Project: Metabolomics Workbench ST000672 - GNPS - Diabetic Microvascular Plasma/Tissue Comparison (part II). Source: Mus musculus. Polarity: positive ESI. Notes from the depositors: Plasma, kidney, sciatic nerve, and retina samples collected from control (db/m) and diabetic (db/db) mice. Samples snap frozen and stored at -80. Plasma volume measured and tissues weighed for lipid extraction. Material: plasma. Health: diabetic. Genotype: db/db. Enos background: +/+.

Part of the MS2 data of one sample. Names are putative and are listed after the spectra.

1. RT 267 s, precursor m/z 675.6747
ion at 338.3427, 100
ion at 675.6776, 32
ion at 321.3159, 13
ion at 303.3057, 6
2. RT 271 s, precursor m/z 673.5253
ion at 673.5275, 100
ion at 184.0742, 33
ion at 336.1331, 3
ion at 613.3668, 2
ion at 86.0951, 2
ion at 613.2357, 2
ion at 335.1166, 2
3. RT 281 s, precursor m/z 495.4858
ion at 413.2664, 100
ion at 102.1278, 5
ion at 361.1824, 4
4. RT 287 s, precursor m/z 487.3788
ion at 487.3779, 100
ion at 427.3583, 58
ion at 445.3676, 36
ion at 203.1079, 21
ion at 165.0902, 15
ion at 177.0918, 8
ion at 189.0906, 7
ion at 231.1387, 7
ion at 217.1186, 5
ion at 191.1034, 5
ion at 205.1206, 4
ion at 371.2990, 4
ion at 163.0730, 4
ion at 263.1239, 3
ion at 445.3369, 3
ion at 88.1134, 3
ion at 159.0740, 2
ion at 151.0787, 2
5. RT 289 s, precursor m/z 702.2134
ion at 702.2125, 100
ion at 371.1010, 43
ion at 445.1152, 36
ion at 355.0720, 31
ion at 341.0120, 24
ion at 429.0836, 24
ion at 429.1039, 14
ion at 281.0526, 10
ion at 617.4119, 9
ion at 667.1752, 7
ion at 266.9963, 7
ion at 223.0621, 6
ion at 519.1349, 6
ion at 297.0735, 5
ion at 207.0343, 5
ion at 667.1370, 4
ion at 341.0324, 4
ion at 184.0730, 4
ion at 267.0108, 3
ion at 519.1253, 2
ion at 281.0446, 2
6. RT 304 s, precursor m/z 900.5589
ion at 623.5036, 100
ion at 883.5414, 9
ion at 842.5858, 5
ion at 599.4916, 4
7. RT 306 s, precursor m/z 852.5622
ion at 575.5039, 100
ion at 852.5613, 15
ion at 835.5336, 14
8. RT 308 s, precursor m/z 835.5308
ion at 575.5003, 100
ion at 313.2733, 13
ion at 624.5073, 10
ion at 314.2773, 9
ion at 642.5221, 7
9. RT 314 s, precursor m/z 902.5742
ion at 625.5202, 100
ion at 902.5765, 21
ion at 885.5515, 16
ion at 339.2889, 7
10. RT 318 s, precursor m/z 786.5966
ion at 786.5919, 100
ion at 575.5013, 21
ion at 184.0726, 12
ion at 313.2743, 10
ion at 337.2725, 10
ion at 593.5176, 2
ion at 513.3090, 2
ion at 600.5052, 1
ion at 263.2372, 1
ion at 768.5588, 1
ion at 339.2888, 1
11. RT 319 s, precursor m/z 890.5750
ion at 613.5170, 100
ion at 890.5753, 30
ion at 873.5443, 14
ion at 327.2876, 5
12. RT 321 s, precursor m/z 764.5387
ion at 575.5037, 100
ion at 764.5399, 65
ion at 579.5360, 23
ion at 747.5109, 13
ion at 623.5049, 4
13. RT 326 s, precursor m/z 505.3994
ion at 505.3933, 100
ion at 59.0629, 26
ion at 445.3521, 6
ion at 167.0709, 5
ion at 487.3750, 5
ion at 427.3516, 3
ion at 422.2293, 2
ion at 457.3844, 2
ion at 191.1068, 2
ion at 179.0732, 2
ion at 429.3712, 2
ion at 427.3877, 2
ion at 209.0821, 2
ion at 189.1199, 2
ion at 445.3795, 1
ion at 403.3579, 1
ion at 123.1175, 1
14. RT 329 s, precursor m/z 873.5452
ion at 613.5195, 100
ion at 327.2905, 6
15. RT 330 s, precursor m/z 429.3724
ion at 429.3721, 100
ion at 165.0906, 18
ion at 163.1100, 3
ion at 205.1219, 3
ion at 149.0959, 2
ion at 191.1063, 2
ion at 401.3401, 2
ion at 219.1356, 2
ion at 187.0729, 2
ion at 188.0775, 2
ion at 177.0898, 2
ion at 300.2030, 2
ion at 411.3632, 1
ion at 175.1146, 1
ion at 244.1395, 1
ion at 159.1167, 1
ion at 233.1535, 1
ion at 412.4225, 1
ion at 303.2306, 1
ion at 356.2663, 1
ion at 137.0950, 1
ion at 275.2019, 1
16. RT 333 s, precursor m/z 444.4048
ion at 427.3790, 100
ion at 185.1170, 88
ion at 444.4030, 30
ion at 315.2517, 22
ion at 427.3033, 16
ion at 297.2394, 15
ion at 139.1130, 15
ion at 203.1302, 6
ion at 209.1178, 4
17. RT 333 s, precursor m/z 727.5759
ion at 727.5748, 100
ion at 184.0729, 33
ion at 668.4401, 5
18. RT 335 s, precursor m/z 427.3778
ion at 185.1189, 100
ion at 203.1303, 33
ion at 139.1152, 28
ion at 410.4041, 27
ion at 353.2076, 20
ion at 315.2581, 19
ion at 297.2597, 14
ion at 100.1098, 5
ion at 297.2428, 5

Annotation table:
1 (675.6747): Ion formula C44H87N2O2+; adduct and structure open. Likely class: Fatty Acyls. Confidence 0.98.
2 (673.5253): Level 3: SM 32:2;O2 | C37H73N2O6P | [M+H]+.
3 (495.4858): Unknown.
4 (487.3788): Ion formula C31H51O4+; adduct and structure open.
5 (702.2134): Unknown.
6 (900.5589): Level 3: PI 38:6 | C47H79O13P | [M+NH4]+.
7 (852.5622): Fragment formulas: 835.5336 C43H80O13P+, 575.5039 C37H67O4+. Ion C43H83NO13P+, likely [M+NH4]+ of C43H79O13P; structure open. Likely class: Glycerophospholipids. Confidence 0.97.
8 (835.5308): Ion C43H80O13P+, likely [M+H]+ of C43H79O13P; structure open. Likely class: Glycerophospholipids. Confidence 1.00.
9 (902.5742): Ion C47H85NO13P+, likely [M+NH4]+ of C47H81O13P; structure open. Likely class: Glycerophospholipids. Confidence 1.00.
10 (786.5966): Peaks explained: 575.5013 C37H67O4+, 184.0726 C5H15NO4P+. PC 36:2, C44H84NO8P, [M+H]+; phosphatidylcholine by its class-specific fragments.
11 (890.5750): Ion C46H85NO13P+, likely [M+NH4]+ of C46H81O13P; structure open. Likely class: Glycerophospholipids. Confidence 0.99.
12 (764.5387): Ion C40H79NO10P+, likely [M+NH4]+ of C40H75O10P; structure open. Confidence 0.91.
13 (505.3994): Unassigned.
14 (873.5452): Lipid PI 37:4 (C46H81O13P, [M+H]+); chains and positions are not fixed.
15 (429.3724): Ion formula C29H49O2+; adduct and structure open. Likely class: Prenol lipids.
Possible structures for C29H48O2 [M+H]+ (probability): Cc1c(C)c2c(c(C)c1O)CCC(C)(C=CCC(C)CCCC(C)CCCC(C)C)O2 0.26 | other 0.74
16 (444.4048): Ion formula C26H54NO4+; adduct and structure open. Likely class: Fatty Acyls.
17 (727.5759): sphingomyelin; SM 36:3;O2; C41H79N2O6P; [M+H]+. Only the total of carbons and double bonds is known.
18 (427.3778): No annotation.
